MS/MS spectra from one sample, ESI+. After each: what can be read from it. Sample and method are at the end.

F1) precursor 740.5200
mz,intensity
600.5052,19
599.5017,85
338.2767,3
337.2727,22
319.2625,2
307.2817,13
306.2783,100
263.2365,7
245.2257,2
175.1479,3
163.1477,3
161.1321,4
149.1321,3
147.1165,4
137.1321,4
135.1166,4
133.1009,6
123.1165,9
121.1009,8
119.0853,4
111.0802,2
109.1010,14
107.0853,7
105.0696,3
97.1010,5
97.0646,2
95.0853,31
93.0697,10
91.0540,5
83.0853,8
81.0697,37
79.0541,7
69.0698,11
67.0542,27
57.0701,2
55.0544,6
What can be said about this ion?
PE 36:4, C41H74NO8P, [M+H]+; phosphatidylethanolamine by its class-specific fragments. Retention 8.7 min.
Peak assignments: 599.5017 C39H67O4+ (loss of C2H8NO4P); 337.2727 C21H37O3+; 306.2783 C20H36NO+; 263.2365 C18H31O+; 161.1321 C12H17+; 135.1166 C10H15+; 133.1009 C10H13+; 123.1165 C9H15+; 119.0853 C9H11+; 109.1010 C8H13+; 107.0853 C8H11+; 97.1010 C7H13+; 95.0853 C7H11+; 93.0697 C7H9+; 91.0540 C7H7+; 83.0853 C6H11+; 81.0697 C6H9+; 79.0541 C6H7+; 69.0698 C5H9+; 67.0542 C5H7+; 55.0544 C4H7+

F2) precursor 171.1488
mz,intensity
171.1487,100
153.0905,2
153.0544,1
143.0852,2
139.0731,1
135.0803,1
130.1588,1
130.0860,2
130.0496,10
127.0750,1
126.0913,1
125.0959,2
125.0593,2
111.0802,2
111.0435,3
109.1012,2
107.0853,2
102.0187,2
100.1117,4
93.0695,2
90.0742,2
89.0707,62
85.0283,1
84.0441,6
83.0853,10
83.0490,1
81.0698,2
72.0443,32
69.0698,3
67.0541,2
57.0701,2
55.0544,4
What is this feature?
C9H19N2O+; most likely C9H18N2O as [M+H]+. No structure assigned. Retention 8.7 min.
Ranked candidates for C9H18N2O [M+H]+: 3-Cyclohexyl-1,1-dimethylurea, CN(C)C(=O)NC1CCCCC1 (0.14); other (0.86)
Peak assignments: 171.1487 C9H19N2O+ precursor; 100.1117 C6H14N+ (loss of C3H5NO); 89.0707 C3H9N2O+ (loss of C6H10); 84.0441 C4H6NO+ (loss of C5H13N); 83.0853 C6H11+ (loss of C3H8N2O); 72.0443 C3H6NO+ (loss of C6H13N); 69.0698 C5H9+ (loss of C4H10N2O); 55.0544 C4H7+ (loss of C5H12N2O)

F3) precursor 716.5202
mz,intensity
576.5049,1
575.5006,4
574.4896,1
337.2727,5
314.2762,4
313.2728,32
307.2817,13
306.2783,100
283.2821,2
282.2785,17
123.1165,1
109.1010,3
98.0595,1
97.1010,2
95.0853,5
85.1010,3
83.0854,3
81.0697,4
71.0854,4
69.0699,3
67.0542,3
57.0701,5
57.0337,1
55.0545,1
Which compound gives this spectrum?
Ion formula C39H75NO8P+; adduct and structure open. Likely class: Glycerophospholipids. Retention 8.8 min.
Peak assignments: 575.5006 C37H67O4+ (loss of C2H8NO4P); 337.2727 C21H37O3+; 313.2728 C19H37O3+; 306.2783 C20H36NO+; 282.2785 C18H36NO+; 95.0853 C7H11+; 81.0697 C6H9+; 71.0854 C5H11+; 57.0701 C4H9+

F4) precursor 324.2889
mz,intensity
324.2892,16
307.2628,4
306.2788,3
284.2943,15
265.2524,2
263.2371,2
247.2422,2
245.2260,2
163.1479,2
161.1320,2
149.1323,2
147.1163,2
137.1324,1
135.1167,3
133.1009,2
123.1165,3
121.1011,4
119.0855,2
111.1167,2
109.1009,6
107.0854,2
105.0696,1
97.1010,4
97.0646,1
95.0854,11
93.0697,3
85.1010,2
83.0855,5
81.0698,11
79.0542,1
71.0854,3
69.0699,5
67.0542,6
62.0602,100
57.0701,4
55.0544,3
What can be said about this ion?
Lipid NAE 18:2 (C20H37NO2, [M+H]+); chains and positions are not fixed. Retention 8.8 min.
Peak assignments: 324.2892 C20H38NO2+ precursor; 109.1009 C8H13+; 95.0854 C7H11+; 83.0855 C6H11+; 81.0698 C6H9+; 69.0699 C5H9+; 67.0542 C5H7+; 62.0602 C2H8NO+

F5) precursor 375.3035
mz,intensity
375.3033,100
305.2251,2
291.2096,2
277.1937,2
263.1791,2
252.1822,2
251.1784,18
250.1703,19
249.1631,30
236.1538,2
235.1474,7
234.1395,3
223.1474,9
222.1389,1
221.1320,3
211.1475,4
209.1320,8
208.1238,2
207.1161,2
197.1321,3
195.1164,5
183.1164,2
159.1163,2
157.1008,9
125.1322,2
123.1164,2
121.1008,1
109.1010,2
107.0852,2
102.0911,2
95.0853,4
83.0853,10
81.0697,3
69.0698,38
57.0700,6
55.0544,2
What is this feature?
Ion formula C28H39+; adduct and structure open. Retention 8.7 min.
Peak assignments: 375.3033 C28H39+ precursor; 305.2251 C23H29+ (loss of C5H10); 291.2096 C22H27+ (loss of C6H12); 277.1937 C21H25+ (loss of C7H14); 263.1791 C20H23+ (loss of C8H16); 251.1784 C19H23+ (loss of C9H16); 250.1703 C19H22+•; 249.1631 C19H21+ (loss of C9H18); 235.1474 C18H19+ (loss of C10H20); 223.1474 C17H19+ (loss of C11H20); 221.1320 C17H17+ (loss of C11H22); 211.1475 C16H19+ (loss of C12H20); 209.1320 C16H17+ (loss of C12H22); 207.1161 C16H15+ (loss of C12H24); 197.1321 C15H17+ (loss of C13H22); 195.1164 C15H15+ (loss of C13H24); 183.1164 C14H15+ (loss of C14H24); 159.1163 C12H15+; 157.1008 C12H13+; 125.1322 C9H17+; 123.1164 C9H15+; 109.1010 C8H13+; 107.0852 C8H11+; 95.0853 C7H11+; 83.0853 C6H11+; 81.0697 C6H9+; 69.0698 C5H9+; 57.0700 C4H9+; 55.0544 C4H7+

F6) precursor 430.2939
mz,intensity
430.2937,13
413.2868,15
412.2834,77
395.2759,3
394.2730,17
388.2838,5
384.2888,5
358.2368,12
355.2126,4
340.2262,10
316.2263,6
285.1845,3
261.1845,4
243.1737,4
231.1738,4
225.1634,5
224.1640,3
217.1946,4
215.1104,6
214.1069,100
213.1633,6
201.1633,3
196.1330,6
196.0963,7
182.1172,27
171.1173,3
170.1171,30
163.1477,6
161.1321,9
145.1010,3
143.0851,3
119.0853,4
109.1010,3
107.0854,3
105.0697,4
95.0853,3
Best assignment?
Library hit: CCC(C)c1c(O)c(C(=O)C2C3C(C)CC(C)CC3C=CC2C2(C)OC2C)c(O)n1C; C26H39NO4; [M+H]+. Retention 8.7 min.
Peak assignments: 430.2937 C26H40NO4+ precursor; 412.2834 C26H38NO3+ (loss of H2O); 394.2730 C26H36NO2+ (loss of 2 H2O); 388.2838 C24H38NO3+ (loss of C2H2O); 384.2888 C25H38NO2+ (loss of CH2O2); 358.2368 C22H32NO3+ (piece *C1C=CC2CC(C)CC(C)C2C1C(=O)c1c(O)c(C(C)CC)n(C)c1O); 340.2262 C22H30NO2+ (loss of C4H10O2); 316.2263 C20H30NO2+ (loss of C6H10O2); 285.1845 C19H25O2+ (loss of C7H15NO2); 261.1845 C17H25O2+ (piece *C(=O)C1C2C(C)CC(C)CC2C=CC1C1(C)OC1C); 243.1737 C17H23O+ (loss of C9H17NO3); 231.1738 C16H23O+ (loss of C10H17NO3); 225.1634 C17H21+; 224.1640 C13H22NO2+; 217.1946 C16H25+; 214.1069 C10H16NO4+; 213.1633 C16H21+; 201.1633 C15H21+; 196.1330 C11H18NO2+; 196.0963 C10H14NO3+ (piece *C(=O)c1c(O)c(C(C)CC)n(C)c1O); 182.1172 C10H16NO2+; 171.1173 C13H15+; 170.1171 C9H16NO2+ (piece *c1c(O)c(C(C)CC)n(C)c1O); 163.1477 C12H19+; 161.1321 C12H17+; 145.1010 C11H13+; 143.0851 C11H11+; 119.0853 C9H11+; 109.1010 C8H13+; 107.0854 C8H11+; 105.0697 C8H9+; 95.0853 C7H11+

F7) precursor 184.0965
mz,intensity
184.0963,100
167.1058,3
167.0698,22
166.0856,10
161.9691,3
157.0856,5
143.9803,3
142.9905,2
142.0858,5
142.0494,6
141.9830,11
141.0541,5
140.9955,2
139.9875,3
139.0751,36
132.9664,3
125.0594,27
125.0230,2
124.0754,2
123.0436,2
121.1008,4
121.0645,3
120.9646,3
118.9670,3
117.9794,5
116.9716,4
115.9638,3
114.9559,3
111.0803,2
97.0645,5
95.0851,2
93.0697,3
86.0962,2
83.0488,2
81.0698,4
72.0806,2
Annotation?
Ion formula C9H14NO3+; adduct and structure open. Retention 8.7 min.
Ranked candidates for C9H13NO3 [M+H]+: 3-Aipta, CC(=O)C1=C(O)C(C(C)C)NC1=O (0.10); other (0.90)
Peak assignments: 184.0963 C9H14NO3+ precursor; 167.0698 C9H11O3+ (loss of NH3); 166.0856 C9H12NO2+ (loss of H2O); 157.0856 C8H13O3+ (loss of HCN); 142.0858 C7H12NO2+ (loss of C2H2O); 142.0494 C6H8NO3+ (loss of C3H6); 141.0541 C7H9O3+ (loss of C2H5N); 139.0751 C8H11O2+ (loss of CH3NO); 125.0594 C7H9O2+ (loss of C2H5NO); 125.0230 C6H5O3+ (loss of C3H9N); 124.0754 C7H10NO+ (loss of C2H4O2); 123.0436 C7H7O2+ (loss of C2H7NO); 121.0645 C8H9O+ (loss of CH5NO2); 111.0803 C7H11O+ (loss of C2H3NO2); 97.0645 C6H9O+ (loss of C3H5NO2); 95.0851 C7H11+ (loss of C2H3NO3); 93.0697 C7H9+ (loss of C2H5NO3); 86.0962 C5H12N+ (loss of C4H2O3); 83.0488 C5H7O+ (loss of C4H7NO2); 81.0698 C6H9+ (loss of C3H5NO3); 72.0806 C4H10N+ (loss of C5H4O3)

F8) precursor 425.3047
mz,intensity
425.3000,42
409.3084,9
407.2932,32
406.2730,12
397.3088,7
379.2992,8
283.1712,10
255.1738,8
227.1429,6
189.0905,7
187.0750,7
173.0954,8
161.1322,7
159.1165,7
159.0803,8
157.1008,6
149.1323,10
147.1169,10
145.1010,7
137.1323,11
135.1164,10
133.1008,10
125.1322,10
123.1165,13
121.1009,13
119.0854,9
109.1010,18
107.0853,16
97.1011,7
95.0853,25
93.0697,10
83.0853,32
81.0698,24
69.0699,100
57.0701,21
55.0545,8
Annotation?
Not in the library, but it fragments like Ergosterol peroxide (CC(C)C(C)C=CC(C)C1CCC2C1(C)CCC1C23C=CC2(CC(O)CCC12C)OO3) offset by -4.0313 = -H4. So [M+H]+ of C28H40O3. Treat the relationship as a lead only. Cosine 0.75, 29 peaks. Retention 8.8 min.
Peak assignments: 425.3000 C28H41O3+ precursor; 407.2932 C28H39O2+ (loss of H2O); 187.0750 C12H11O2+; 173.0954 C12H13O+; 161.1322 C12H17+; 159.1165 C12H15+; 157.1008 C12H13+; 149.1323 C11H17+; 147.1169 C11H15+; 145.1010 C11H13+; 137.1323 C10H17+; 135.1164 C10H15+; 133.1008 C10H13+; 123.1165 C9H15+; 119.0854 C9H11+; 109.1010 C8H13+; 107.0853 C8H11+; 97.1011 C7H13+; 95.0853 C7H11+; 93.0697 C7H9+; 83.0853 C6H11+; 81.0698 C6H9+; 69.0699 C5H9+; 57.0701 C4H9+; 55.0545 C4H7+

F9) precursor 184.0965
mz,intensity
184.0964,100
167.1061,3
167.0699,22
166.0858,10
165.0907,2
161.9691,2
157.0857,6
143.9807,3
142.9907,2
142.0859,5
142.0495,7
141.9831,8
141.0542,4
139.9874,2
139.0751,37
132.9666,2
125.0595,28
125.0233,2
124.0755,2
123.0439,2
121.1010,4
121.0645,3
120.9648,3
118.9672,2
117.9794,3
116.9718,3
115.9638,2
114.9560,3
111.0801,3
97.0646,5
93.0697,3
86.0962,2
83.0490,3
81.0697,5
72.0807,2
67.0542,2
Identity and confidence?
Ion formula C9H14NO3+; adduct and structure open. Retention 8.8 min.
Peak assignments: 184.0964 C9H14NO3+ precursor; 167.0699 C9H11O3+ (loss of NH3); 166.0858 C9H12NO2+ (loss of H2O); 157.0857 C8H13O3+ (loss of HCN); 142.0859 C7H12NO2+ (loss of C2H2O); 142.0495 C6H8NO3+ (loss of C3H6); 141.0542 C7H9O3+ (loss of C2H5N); 139.0751 C8H11O2+ (loss of CH3NO); 125.0595 C7H9O2+ (loss of C2H5NO); 125.0233 C6H5O3+ (loss of C3H9N); 124.0755 C7H10NO+ (loss of C2H4O2); 123.0439 C7H7O2+ (loss of C2H7NO); 121.0645 C8H9O+ (loss of CH5NO2); 111.0801 C7H11O+ (loss of C2H3NO2); 97.0646 C6H9O+ (loss of C3H5NO2); 93.0697 C7H9+ (loss of C2H5NO3); 86.0962 C5H12N+ (loss of C4H2O3); 83.0490 C5H7O+ (loss of C4H7NO2); 81.0697 C6H9+ (loss of C3H5NO3); 72.0807 C4H10N+ (loss of C5H4O3); 67.0542 C5H7+ (loss of C4H7NO3)

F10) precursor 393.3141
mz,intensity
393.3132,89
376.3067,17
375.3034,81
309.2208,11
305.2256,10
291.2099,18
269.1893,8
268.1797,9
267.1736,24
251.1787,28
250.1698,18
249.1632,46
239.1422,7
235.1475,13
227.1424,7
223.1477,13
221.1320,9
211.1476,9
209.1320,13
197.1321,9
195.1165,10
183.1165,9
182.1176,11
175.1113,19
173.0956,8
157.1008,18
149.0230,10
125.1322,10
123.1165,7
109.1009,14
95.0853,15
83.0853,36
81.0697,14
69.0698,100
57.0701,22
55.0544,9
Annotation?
Ion formula C28H41O+; adduct and structure open. Likely class: Steroids and steroid derivatives. Retention 8.7 min.
Peak assignments: 393.3132 C28H41O+ precursor; 375.3034 C28H39+ (loss of H2O); 309.2208 C22H29O+ (loss of C6H12); 305.2256 C23H29+ (loss of C5H12O); 291.2099 C22H27+ (loss of C6H14O); 269.1893 C19H25O+ (loss of C9H16); 267.1736 C19H23O+ (loss of C9H18); 251.1787 C19H23+ (loss of C9H18O); 249.1632 C19H21+ (loss of C9H20O); 239.1422 C17H19O+ (loss of C11H22); 235.1475 C18H19+ (loss of C10H22O); 227.1424 C16H19O+ (loss of C12H22); 223.1477 C17H19+ (loss of C11H22O); 221.1320 C17H17+ (loss of C11H24O); 211.1476 C16H19+ (loss of C12H22O); 209.1320 C16H17+ (loss of C12H24O); 197.1321 C15H17+ (loss of C13H24O); 195.1165 C15H15+ (loss of C13H26O); 183.1165 C14H15+; 175.1113 C12H15O+; 173.0956 C12H13O+; 157.1008 C12H13+; 125.1322 C9H17+; 123.1165 C9H15+; 109.1009 C8H13+; 95.0853 C7H11+; 83.0853 C6H11+; 81.0697 C6H9+; 69.0698 C5H9+; 57.0701 C4H9+; 55.0544 C4H7+

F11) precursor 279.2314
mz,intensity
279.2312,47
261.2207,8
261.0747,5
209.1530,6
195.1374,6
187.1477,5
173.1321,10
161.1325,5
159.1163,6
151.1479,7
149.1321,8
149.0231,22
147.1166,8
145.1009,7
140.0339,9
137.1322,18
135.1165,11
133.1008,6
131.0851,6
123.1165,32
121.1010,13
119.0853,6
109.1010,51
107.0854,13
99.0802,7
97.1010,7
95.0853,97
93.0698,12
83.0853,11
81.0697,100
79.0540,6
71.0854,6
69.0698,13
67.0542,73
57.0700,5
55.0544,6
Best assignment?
Ion formula C18H31O2+; adduct and structure open. Likely class: Fatty Acyls. Retention 8.8 min.
Peak assignments: 279.2312 C18H31O2+ precursor; 261.2207 C18H29O+ (loss of H2O); 209.1530 C13H21O2+ (loss of C5H10); 195.1374 C12H19O2+ (loss of C6H12); 161.1325 C12H17+ (loss of C6H14O2); 151.1479 C11H19+ (loss of C7H12O2); 149.1321 C11H17+ (loss of C7H14O2); 147.1166 C11H15+ (loss of C7H16O2); 145.1009 C11H13+ (loss of C7H18O2); 137.1322 C10H17+ (loss of C8H14O2); 135.1165 C10H15+ (loss of C8H16O2); 133.1008 C10H13+ (loss of C8H18O2); 131.0851 C10H11+ (loss of C8H20O2); 123.1165 C9H15+ (loss of C9H16O2); 119.0853 C9H11+ (loss of C9H20O2); 109.1010 C8H13+ (loss of C10H18O2); 107.0854 C8H11+ (loss of C10H20O2); 99.0802 C6H11O+ (loss of C12H20O); 97.1010 C7H13+ (loss of C11H18O2); 95.0853 C7H11+ (loss of C11H20O2); 93.0698 C7H9+ (loss of C11H22O2); 83.0853 C6H11+ (loss of C12H20O2); 81.0697 C6H9+ (loss of C12H22O2); 79.0540 C6H7+; 71.0854 C5H11+; 69.0698 C5H9+; 67.0542 C5H7+; 57.0700 C4H9+; 55.0544 C4H7+

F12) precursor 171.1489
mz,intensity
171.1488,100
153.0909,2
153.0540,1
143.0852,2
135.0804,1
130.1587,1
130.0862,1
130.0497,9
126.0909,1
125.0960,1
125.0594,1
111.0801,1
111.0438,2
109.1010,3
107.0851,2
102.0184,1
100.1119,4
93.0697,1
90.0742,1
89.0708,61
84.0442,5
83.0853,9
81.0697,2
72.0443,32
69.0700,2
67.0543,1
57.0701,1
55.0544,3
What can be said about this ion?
C9H19N2O+; most likely C9H18N2O as [M+H]+. No structure assigned. Retention 8.9 min.
Ranked candidates for C9H18N2O [M+H]+: 3-Cyclohexyl-1,1-dimethylurea, CN(C)C(=O)NC1CCCCC1 (0.14); other (0.86)
Peak assignments: 171.1488 C9H19N2O+ precursor; 109.1010 C8H13+ (loss of CH6N2O); 100.1119 C6H14N+ (loss of C3H5NO); 89.0708 C3H9N2O+ (loss of C6H10); 84.0442 C4H6NO+ (loss of C5H13N); 83.0853 C6H11+ (loss of C3H8N2O); 72.0443 C3H6NO+ (loss of C6H13N); 55.0544 C4H7+ (loss of C5H12N2O)

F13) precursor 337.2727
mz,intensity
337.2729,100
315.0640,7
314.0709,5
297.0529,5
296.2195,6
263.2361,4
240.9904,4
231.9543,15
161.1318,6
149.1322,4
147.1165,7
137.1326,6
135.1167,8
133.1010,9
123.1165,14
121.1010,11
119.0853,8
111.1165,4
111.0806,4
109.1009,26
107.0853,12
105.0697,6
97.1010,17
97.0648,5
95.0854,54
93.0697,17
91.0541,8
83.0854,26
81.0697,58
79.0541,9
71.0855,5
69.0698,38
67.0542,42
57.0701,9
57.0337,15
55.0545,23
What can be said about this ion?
Ion formula C21H37O3+; adduct and structure open. Retention 8.7 min.
Peak assignments: 337.2729 C21H37O3+ precursor; 263.2361 C18H31O+ (loss of C3H6O2); 161.1318 C12H17+ (loss of C9H20O3); 149.1322 C11H17+ (loss of C10H20O3); 147.1165 C11H15+ (loss of C10H22O3); 137.1326 C10H17+; 135.1167 C10H15+; 133.1010 C10H13+; 123.1165 C9H15+; 119.0853 C9H11+; 111.1165 C8H15+; 111.0806 C7H11O+; 109.1009 C8H13+; 107.0853 C8H11+; 105.0697 C8H9+; 97.1010 C7H13+; 97.0648 C6H9O+; 95.0854 C7H11+; 93.0697 C7H9+; 91.0541 C7H7+; 83.0854 C6H11+; 81.0697 C6H9+; 79.0541 C6H7+; 71.0855 C5H11+; 69.0698 C5H9+; 67.0542 C5H7+; 57.0701 C4H9+; 57.0337 C3H5O+; 55.0545 C4H7+

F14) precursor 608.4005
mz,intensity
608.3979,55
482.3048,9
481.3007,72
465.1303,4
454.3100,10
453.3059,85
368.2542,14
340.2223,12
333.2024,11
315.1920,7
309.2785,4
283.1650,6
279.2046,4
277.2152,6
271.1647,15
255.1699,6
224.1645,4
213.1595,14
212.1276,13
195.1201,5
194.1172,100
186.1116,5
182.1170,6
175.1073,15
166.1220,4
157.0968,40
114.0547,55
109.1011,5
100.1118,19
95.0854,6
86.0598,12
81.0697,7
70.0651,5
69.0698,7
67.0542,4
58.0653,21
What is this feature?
C31H54N5O7+; most likely C31H53N5O7 as [M+H]+. No structure assigned. Likely class: Peptidomimetics. Retention 8.7 min.
Ranked candidates for C31H53N5O7 [M+H]+: CCC(C)C1NC(=O)C2CCCN2C(=O)C(C(C)CC)OC(=O)CCNC(=O)C(C)N(C)C(=O)C(C(C)CC)N(C)C1=O (0.07); CCC(C)C1N=C(O)C2CCCN2C(=O)C(CC(C)C)OC(=O)CCN=C(O)C(C)N(C)C(=O)C(C(C)CC)N(C)C1=O (0.06); other (0.87)
Peak assignments: 608.3979 C31H54N5O7+ precursor; 481.3007 C24H41N4O6+ (loss of C7H13NO); 453.3059 C23H41N4O5+ (loss of C8H13NO2); 368.2542 C19H34N3O4+; 340.2223 C17H30N3O4+; 333.2024 C15H29N2O6+; 283.1650 C14H23N2O4+; 277.2152 C18H29O2+; 271.1647 C13H23N2O4+; 255.1699 C13H23N2O3+; 224.1645 C13H22NO2+; 213.1595 C11H21N2O2+; 212.1276 C11H18NO3+; 194.1172 C11H16NO2+; 186.1116 C9H16NO3+; 182.1170 C10H16NO2+; 175.1073 C7H15N2O3+; 166.1220 C10H16NO+; 157.0968 C7H13N2O2+; 114.0547 C5H8NO2+; 109.1011 C8H13+; 100.1118 C6H14N+; 95.0854 C7H11+; 86.0598 C4H8NO+; 81.0697 C6H9+; 70.0651 C4H8N+; 69.0698 C5H9+; 58.0653 C3H8N+

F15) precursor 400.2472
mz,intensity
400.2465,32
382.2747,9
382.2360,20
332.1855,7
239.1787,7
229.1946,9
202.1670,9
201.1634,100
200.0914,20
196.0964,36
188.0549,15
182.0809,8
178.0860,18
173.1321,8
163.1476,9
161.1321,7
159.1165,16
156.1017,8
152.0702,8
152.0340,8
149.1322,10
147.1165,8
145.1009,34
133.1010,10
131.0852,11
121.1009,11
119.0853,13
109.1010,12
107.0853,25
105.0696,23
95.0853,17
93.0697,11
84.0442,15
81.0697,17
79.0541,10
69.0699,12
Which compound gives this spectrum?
Formula C24H33NO4, ion [M+H]+. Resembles Altersetin (CC=CC=CC1C=CC2CC(C)CCC2C1(C)C(O)=C1C(=O)C(C(C)O)N=C1O) but not peak for peak; possibly an isomer. Alternative with the same formula: CC=CC=CC1C=CC2CC(C)CCC2C1(C)C(=O)c1c(O)[nH]c(C(C)O)c1O. Belongs to Pyrrolines. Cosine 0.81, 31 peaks. Retention 8.8 min.
Peak assignments: 400.2465 C24H34NO4+ precursor; 382.2360 C24H32NO3+ (loss of H2O); 332.1855 C19H26NO4+ (loss of C5H8); 201.1634 C15H21+ (loss of C9H13NO4); 196.0964 C10H14NO3+; 182.0809 C9H12NO3+; 178.0860 C10H12NO2+; 173.1321 C13H17+; 163.1476 C12H19+; 161.1321 C12H17+; 159.1165 C12H15+; 152.0702 C8H10NO2+; 152.0340 C7H6NO3+; 147.1165 C11H15+; 145.1009 C11H13+; 133.1010 C10H13+; 131.0852 C10H11+; 119.0853 C9H11+; 109.1010 C8H13+; 107.0853 C8H11+; 105.0696 C8H9+; 95.0853 C7H11+; 93.0697 C7H9+; 84.0442 C4H6NO+; 81.0697 C6H9+; 79.0541 C6H7+

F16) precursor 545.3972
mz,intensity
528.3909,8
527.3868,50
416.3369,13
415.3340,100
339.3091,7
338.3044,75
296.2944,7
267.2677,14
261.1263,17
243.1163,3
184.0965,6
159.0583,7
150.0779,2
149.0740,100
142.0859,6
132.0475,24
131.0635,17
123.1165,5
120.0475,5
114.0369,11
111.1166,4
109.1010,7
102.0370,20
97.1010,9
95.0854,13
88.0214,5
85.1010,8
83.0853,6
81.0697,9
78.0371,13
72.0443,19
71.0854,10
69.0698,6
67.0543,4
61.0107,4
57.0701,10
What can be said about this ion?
C29H57N2O5S+; most likely C29H56N2O5S as [M+H]+. No structure assigned. Likely class: Fatty Acyls. Retention 8.8 min.
Ranked candidates for C29H56N2O5S [M+H]+: CCCCCCCCCCCCCCCCCC(=O)SCCNC(=O)CCNC(=O)C(O)C(C)(C)CO (in silico) (0.21); other (0.79)
Peak assignments: 527.3868 C29H55N2O4S+ (loss of H2O); 415.3340 C23H47N2O2S+ (loss of C6H10O3); 338.3044 C21H40NO2+; 296.2944 C19H38NO+; 267.2677 C18H35O+; 184.0965 C9H14NO3+; 159.0583 C6H11N2OS+; 149.0740 C5H13N2OS+; 142.0859 C7H12NO2+; 132.0475 C5H10NOS+; 131.0635 C5H11N2S+; 123.1165 C9H15+; 120.0475 C4H10NOS+; 114.0369 C5H8NS+; 111.1166 C8H15+; 109.1010 C8H13+; 102.0370 C4H8NS+; 97.1010 C7H13+; 95.0854 C7H11+; 88.0214 C3H6NS+; 85.1010 C6H13+; 83.0853 C6H11+; 81.0697 C6H9+; 78.0371 C2H8NS+; 72.0443 C3H6NO+; 71.0854 C5H11+; 69.0698 C5H9+; 67.0543 C5H7+; 57.0701 C4H9+

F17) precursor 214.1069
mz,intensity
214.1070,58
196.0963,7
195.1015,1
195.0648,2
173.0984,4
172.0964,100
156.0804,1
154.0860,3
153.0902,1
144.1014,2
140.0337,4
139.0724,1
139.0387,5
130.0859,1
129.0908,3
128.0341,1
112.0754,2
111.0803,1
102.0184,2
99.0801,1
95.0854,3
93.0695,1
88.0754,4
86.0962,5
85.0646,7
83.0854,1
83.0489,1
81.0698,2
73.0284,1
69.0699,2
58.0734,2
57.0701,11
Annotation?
Ion formula C10H16NO4+; adduct and structure open. Retention 8.7 min.
Peak assignments: 214.1070 C10H16NO4+ precursor; 196.0963 C10H14NO3+ (loss of H2O); 172.0964 C8H14NO3+ (loss of C2H2O); 140.0337 C6H6NO3+ (loss of C4H10O); 139.0387 C7H7O3+ (loss of C3H9NO); 86.0962 C5H12N+ (loss of C5H4O4); 85.0646 C5H9O+ (loss of C5H7NO3); 57.0701 C4H9+ (loss of C6H7NO4)

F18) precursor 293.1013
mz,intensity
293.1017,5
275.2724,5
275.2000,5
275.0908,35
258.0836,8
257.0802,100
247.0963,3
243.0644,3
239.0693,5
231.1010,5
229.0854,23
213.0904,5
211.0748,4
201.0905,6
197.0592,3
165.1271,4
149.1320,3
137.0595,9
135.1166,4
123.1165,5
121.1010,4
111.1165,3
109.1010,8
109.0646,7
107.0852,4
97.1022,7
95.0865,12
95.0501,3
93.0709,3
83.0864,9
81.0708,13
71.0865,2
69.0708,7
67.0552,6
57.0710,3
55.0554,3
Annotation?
C15H16O6, [M+H]+: Altenuene or an isomer (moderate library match). COc1cc(O)c2c(c1)C1=CC(O)C(O)CC1(C)OC2=O. Compound class: Benzopyrans. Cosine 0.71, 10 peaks. Retention 8.7 min.
Peak assignments: 293.1017 C15H17O6+ precursor; 275.0908 C15H15O5+ (loss of H2O); 257.0802 C15H13O4+ (loss of 2 H2O); 239.0693 C15H11O3+ (loss of 3 H2O); 231.1010 C14H15O3+ (loss of CH2O3); 229.0854 C14H13O3+ (loss of CH2O2 + H2O); 213.0904 C14H13O2+ (loss of CH4O4); 211.0748 C14H11O2+ (loss of CH6O4); 201.0905 C13H13O2+ (loss of C2H4O4)

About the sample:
Species: Alternaria
Acquired on: Q Exactive
Sample: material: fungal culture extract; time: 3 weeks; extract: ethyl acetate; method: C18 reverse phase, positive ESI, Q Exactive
Data set: Chemical and Genetic Fungal Diversity
